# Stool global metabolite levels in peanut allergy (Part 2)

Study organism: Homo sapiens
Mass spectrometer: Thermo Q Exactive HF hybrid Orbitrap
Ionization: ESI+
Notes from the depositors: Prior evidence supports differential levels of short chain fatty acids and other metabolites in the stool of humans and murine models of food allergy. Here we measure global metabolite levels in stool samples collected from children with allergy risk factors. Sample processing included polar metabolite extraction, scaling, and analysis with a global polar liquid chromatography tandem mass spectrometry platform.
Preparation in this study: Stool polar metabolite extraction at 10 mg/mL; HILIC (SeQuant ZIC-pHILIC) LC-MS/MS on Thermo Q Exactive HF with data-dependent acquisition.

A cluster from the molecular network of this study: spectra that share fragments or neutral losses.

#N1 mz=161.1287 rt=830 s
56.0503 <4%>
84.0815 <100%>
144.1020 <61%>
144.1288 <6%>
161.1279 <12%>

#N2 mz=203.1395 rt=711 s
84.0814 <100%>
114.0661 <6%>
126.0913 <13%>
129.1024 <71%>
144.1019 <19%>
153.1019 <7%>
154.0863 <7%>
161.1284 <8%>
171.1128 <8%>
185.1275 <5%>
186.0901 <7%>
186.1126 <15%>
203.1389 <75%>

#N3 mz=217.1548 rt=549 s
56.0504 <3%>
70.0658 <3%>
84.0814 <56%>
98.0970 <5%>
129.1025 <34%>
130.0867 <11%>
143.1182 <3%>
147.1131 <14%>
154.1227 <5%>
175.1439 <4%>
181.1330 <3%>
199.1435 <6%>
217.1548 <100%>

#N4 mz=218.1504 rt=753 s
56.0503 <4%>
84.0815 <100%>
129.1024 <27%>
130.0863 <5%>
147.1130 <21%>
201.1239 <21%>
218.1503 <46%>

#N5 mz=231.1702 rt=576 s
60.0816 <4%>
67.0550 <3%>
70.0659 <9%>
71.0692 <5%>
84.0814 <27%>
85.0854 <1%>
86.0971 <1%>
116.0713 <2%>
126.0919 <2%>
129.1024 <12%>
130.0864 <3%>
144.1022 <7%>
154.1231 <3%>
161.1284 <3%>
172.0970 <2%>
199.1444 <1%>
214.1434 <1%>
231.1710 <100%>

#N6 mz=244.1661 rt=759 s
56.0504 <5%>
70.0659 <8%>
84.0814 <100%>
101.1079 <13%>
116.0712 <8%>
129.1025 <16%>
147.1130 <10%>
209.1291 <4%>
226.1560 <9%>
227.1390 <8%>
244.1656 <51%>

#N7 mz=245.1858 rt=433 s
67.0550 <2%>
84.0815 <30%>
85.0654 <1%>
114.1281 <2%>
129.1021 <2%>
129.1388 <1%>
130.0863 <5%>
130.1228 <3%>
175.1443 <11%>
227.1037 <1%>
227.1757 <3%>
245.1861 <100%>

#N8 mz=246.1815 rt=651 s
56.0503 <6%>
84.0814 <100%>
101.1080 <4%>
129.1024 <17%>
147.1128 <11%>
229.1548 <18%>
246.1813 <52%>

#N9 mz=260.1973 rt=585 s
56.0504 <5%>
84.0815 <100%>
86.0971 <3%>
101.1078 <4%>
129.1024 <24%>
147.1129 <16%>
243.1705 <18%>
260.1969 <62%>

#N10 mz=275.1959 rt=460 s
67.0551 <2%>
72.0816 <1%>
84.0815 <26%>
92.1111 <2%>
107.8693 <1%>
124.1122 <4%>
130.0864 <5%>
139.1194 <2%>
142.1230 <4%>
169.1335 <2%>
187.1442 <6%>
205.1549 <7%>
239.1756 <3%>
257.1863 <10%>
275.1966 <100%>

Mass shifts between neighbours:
N6 to N9: +16.0312, +CH4
N6 to N8: +2.0153, +H2
N4 to N9: +42.0470, +C3H6
N3 to N9: +43.0425, +C2H5N
N1 to N9: +99.0687, +C5H9NO
N2 to N9: +57.0578, +C3H7N
N3 to N7: +28.0310, +C2H4
N3 to N10: +58.0411, +C3H6O
N3 to N5: +14.0153, +CH2

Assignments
N6: C11H21N3O3, [M+H]+: Lysylproline or an isomer (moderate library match). NCCCCC(N)C(=O)N1CCCC1C(=O)O
N9: H-Lys-Leu-OH, C12H25N3O3, [M+H]+, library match (level 2). SMILES CC(C)CC(NC(=O)C(N)CCCCN)C(=O)O Stereochemistry is not determined.
N8: Assigned ions: 229.1548 C11H21N2O3+, 147.1128 C6H15N2O2+, 129.1024 C6H13N2O+, 84.0814 C5H10N+. Ion C11H24N3O3+, likely [M+H]+ of C11H23N3O3; structure open. Class: Carboxylic acids and derivatives. (p = 0.99)
N4: The ion is C9H20N3O3+.
N3: Fragments: 147.1131 C6H15N2O2+, 130.0867 C6H12NO2+, 129.1025 C6H13N2O+, 84.0814 C5H10N+. Neutral formula C10H20N2O3 ([M+H]+); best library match Lys-C4:0, SMILES CCCC(=O)NC(CCCCN)C(=O)O. Could also be C4:0 N-Acyl Lysine (CCCC(=O)NCCCCC(N)C(=O)O).
N1: The ion is C7H17N2O2+.
N2: Fragments: 129.1024 C6H13N2O+, 84.0814 C5H10N+. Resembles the [M+H]+ spectrum of N-alpha-acetyllysine (CC(O)=NC(CCCCN)C(=O)O, m/z 189.1234); the precursor differs by +CH2. 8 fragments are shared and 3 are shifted. Ion C9H19N2O3+, neutral C9H18N2O3. Most simply one more CH2 (methylated form or homolog), position undetermined. The link is tentative.
N7: Ion C12H25N2O3+, likely [M+H]+ of C12H24N2O3; structure open. Class: Carboxylic acids and derivatives.
N10: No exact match. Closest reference: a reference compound, CC(=O)NC(CCCCNC(C)CO)C(=O)O ([M+H]+ 247.1652), shifted by +28.0313 (+C2H4). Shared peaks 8, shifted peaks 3. So [M+H]+ of C13H26N2O4. The scaffold is a hypothesis.
N5: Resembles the [M+H]+ spectrum of Lys-C4:0 (CCCC(=O)NC(CCCCN)C(=O)O, m/z 217.1547); the precursor differs by +CH2. 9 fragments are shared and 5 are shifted. Ion C11H23N2O3+, neutral C11H22N2O3. The scaffold is a hypothesis.
